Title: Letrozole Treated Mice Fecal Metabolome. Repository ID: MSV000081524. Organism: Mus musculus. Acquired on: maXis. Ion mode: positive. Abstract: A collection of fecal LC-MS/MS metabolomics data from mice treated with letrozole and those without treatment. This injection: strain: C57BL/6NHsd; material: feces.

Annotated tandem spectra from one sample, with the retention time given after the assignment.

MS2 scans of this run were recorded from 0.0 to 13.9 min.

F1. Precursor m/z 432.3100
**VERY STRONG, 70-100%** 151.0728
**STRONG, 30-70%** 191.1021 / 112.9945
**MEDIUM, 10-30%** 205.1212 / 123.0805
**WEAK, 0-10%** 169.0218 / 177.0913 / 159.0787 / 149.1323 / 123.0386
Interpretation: Ion formula C26H42NO4+; adduct and structure open. (p = 0.97). It comes off at 8.4 min.
Assigned peaks: 151.0728: C9H11O2+; 159.0787: C11H11O+; 205.1212: C13H17O2+

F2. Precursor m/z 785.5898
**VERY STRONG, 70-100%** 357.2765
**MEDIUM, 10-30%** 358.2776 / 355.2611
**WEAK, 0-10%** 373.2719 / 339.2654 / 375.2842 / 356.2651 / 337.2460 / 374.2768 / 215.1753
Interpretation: Ion formula C48H81O8+; adduct and structure open. Class: Steroids and steroid derivatives. (p = 1.00). It comes off at 6.3 min.
Assigned peaks: 339.2654: C24H35O+; 355.2611: C24H35O2+; 357.2765: C24H37O2+; 373.2719: C24H37O3+; 375.2842: C24H39O3+

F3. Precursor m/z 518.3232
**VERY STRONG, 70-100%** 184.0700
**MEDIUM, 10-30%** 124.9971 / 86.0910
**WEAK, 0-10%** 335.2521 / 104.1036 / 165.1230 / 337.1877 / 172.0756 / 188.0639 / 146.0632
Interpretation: Ion formula C26H49NO7P+; adduct and structure open. Class: Glycerophospholipids. (p = 0.99). It comes off at 6.2 min.
Assigned peaks: 184.0700: C9H12O4+•; 335.2521: C21H35O3+ (C5H14NO4P lost)

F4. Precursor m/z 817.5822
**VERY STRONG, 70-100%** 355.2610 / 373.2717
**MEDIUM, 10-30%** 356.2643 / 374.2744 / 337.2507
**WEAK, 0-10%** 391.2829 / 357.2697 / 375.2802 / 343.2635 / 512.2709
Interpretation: Ion formula C48H81O10+; adduct and structure open. (p = 1.00). It comes off at 5.0 min.
Assigned peaks: 337.2507: C24H33O+; 355.2610: C24H35O2+; 373.2717: C24H37O3+

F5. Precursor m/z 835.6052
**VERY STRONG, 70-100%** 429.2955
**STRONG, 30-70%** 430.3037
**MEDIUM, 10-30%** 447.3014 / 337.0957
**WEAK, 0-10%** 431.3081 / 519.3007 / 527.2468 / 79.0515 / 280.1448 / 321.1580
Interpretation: Ion formula C50H84NaO8+; adduct and structure open. This ion alone may not settle the call. (p = 0.91). It comes off at 7.3 min.
Assigned peaks: 430.3037: C27H42O4+•; 519.3007: C31H44NaO5+

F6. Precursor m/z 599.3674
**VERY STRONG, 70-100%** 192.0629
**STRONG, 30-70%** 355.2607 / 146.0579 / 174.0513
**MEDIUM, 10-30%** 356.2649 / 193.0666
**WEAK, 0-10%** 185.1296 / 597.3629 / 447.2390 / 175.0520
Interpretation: Likely formula C34H47NO7 ([M+NH4]+, ion C34H51N2O7+). Class: Steroids and steroid derivatives. (p = 0.94). It comes off at 6.4 min.
Candidates for C34H47NO7 [M+NH4]+, with the chance of each: CC(CCC(=O)O)C1CCC2C3C(O)CC4CC(OC(=O)CC5C(=O)Nc6ccccc65)CCC4(C)C3CC(O)C12C (in silico), p=0.15; none of these, p=0.85
Assigned peaks: 146.0579: C9H8NO+; 185.1296: C14H17+; 192.0629: C10H10NO3+; 355.2607: C24H35O2+

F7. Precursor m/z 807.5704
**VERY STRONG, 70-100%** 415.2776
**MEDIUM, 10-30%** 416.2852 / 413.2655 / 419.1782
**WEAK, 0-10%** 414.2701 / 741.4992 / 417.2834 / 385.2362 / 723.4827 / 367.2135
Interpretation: Ion formula C48H80NaO8+; adduct and structure open. (p = 1.00). It comes off at 5.9 min.
Assigned peaks: 413.2655: C26H37O4+

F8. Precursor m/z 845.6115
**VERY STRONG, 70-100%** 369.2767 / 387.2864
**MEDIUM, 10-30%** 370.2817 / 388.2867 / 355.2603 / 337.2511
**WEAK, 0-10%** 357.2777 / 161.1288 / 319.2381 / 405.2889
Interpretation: Ion formula C50H85O10+; adduct and structure open. (p = 0.99). It comes off at 5.8 min.
Candidates for C25H42O5 [2M+H]+, with the chance of each: Cholic Acid, Methyl Ester, COC(=O)CCC(C)C1CCC2C3C(O)CC4CC(O)CCC4(C)C3CC(O)C12C, p=0.30; COC(=O)CCC(C)C1CC(O)C2C3C(O)CC4CC(O)CCC4(C)C3CCC12C, p=0.04; COC(=O)CCC(C)C1CCC2C3CCC4(O)CC(O)CCC4(C)C3CC(O)C12C, p=0.03; none of these, p=0.63
Assigned peaks: 319.2381: C24H31+; 337.2511: C24H33O+; 355.2603: C24H35O2+; 369.2767: C25H37O2+; 387.2864: C25H39O3+

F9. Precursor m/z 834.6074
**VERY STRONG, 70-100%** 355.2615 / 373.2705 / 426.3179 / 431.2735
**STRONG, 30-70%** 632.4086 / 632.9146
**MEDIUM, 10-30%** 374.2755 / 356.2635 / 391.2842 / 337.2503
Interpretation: Ion formula C48H84NO10+; adduct and structure open. Class: Steroids and steroid derivatives. (p = 0.97). It comes off at 5.1 min.
Assigned peaks: 337.2503: C24H33O+; 355.2615: C24H35O2+; 373.2705: C24H37O3+; 391.2842: C27H37NO+•; 426.3179: C24H44NO5+; 431.2735: C26H39O5+; 632.4086: C36H58NO8+

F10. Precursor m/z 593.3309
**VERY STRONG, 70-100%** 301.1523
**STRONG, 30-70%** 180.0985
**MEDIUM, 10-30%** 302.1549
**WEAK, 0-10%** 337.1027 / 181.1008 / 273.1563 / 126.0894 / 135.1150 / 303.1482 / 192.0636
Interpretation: Likely formula C33H44N4O6 ([M+H]+, ion C33H45N4O6+). Class: Tetrapyrroles and derivatives. (p = 0.97). It comes off at 7.2 min.
Candidates for C33H44N4O6 [M+H]+, with the chance of each: Urobilinogen, CCC1=C(C)C(Cc2[nH]c(Cc3[nH]c(CC4NC(=O)C(C)=C4CC)c(C)c3CCC(=O)O)c(CCC(=O)O)c2C)NC1=O, p=0.45; none of these, p=0.55
Assigned peaks: 180.0985: C8H12N4O+•; 301.1523: C17H21N2O3+; 337.1027: C20H17O5+

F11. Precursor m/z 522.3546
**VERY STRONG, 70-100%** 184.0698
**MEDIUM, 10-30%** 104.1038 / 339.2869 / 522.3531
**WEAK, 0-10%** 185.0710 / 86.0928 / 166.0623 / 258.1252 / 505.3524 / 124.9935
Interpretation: Tentative: LPC 18:1 (C26H52NO7P, [M+H]+). It comes off at 6.8 min.
Assigned peaks: 166.0623: C12H8N+; 184.0698: C9H12O4+•; 339.2869: C21H39O3+ (C5H14NO4P lost); 522.3531: C26H53NO7P+ (precursor)

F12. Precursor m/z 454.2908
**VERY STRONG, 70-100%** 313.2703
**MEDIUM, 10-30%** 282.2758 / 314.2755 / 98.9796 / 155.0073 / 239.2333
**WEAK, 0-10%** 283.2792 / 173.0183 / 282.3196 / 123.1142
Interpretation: lysophosphatidylethanolamine; LPE 16:0; C21H44NO7P; [M+H]+. It comes off at 6.6 min.
Assigned peaks: 239.2333: C16H31O+; 282.2758: C18H36NO+ (C3H9O6P lost); 313.2703: C19H37O3+ (C2H8NO4P lost)

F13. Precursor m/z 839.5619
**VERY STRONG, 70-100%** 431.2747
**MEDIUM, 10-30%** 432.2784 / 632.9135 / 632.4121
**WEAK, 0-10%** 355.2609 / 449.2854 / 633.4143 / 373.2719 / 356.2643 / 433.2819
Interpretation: Ion formula C48H80NaO10+; adduct and structure open. (p = 1.00). It comes off at 5.0 min.
Assigned peaks: 355.2609: C24H35O2+; 373.2719: C24H37O3+

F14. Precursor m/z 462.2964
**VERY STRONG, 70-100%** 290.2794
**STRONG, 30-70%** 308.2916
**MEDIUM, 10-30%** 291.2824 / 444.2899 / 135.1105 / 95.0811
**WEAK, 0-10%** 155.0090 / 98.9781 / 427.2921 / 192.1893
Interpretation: Ion formula C23H45NO6P+; adduct and structure open. (p = 0.92). It comes off at 6.6 min.
Assigned peaks: 155.0090: C3H8O5P+; 290.2794: C20H36N+ (C3H9O6P lost); 308.2916: C20H38NO+ (C3H7O5P lost)

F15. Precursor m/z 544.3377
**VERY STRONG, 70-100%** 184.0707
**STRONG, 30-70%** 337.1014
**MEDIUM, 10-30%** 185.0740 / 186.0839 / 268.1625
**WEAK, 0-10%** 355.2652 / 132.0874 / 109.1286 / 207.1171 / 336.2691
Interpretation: Ion formula C28H51NO7P+; adduct and structure open. (p = 0.92). It comes off at 6.4 min.
Assigned peaks: 184.0707: C5H15NO4P+; 268.1625: C11H27NO4P+

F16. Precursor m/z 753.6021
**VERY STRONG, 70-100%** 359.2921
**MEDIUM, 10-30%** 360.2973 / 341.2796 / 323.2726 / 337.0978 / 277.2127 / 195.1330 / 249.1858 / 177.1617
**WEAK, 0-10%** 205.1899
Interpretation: Ion formula C48H81O6+; adduct and structure open. (p = 1.00). It comes off at 7.3 min.
Assigned peaks: 177.1617: C13H21+; 277.2127: C18H29O2+; 341.2796: C24H37O+; 359.2921: C24H39O2+
